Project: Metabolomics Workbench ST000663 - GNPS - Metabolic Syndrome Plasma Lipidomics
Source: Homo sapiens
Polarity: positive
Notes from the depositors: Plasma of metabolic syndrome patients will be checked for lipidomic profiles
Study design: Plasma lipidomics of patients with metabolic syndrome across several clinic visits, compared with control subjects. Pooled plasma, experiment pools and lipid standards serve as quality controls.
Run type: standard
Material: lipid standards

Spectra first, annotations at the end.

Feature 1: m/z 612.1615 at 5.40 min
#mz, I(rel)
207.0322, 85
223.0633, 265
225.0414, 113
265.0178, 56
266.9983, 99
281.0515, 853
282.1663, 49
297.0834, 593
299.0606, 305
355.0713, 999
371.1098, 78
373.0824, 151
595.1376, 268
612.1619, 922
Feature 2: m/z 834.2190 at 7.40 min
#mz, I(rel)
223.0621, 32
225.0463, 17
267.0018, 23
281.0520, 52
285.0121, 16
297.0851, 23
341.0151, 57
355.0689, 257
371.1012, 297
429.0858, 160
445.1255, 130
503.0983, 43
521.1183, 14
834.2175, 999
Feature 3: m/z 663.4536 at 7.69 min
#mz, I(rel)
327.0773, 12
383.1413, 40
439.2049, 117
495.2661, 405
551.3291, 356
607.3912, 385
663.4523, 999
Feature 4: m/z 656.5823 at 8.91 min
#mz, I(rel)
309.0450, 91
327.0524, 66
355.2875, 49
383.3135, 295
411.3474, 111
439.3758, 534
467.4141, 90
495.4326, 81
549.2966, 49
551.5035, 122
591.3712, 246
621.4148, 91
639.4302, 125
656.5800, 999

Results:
1 (612.1615): Unknown.
2 (834.2190): No confident match or formula.
3 (663.4536): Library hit: Tris(2,4-di-tert-butylphenyl)phosphate; C42H63O4P; [M+H]+; O=P(Oc1ccc(C(C)(C)C)cc1C(C)(C)C)(Oc1ccc(C(C)(C)C)cc1C(C)(C)C)Oc1ccc(C(C)(C)C)cc1C(C)(C)C. A positional isomer or stereoisomer could give the same spectrum. Compound class: Organic acids and derivatives > Organic phosphoric acids and derivatives.
Peak assignments: 383.1413 = C22H24O4P+; 439.2049 = C26H32O4P+; 495.2661 = C30H40O4P+ (C12H24 lost); 551.3291 = C34H48O4P+ (C8H16 lost); 607.3912 = C38H56O4P+ (C4H8 lost); 663.4523 = C42H64O4P+ (precursor)
4 (656.5823): Lipid: TG 36:0 (C39H74O6, [M+NH4]+).
Peak assignments: 383.3135 = C23H43O4+; 411.3474 = C25H47O4+; 439.3758 = C27H51O4+; 551.5035 = C35H67O4+ (C4H11NO2 lost); 656.5800 = C39H78NO6+ (precursor)
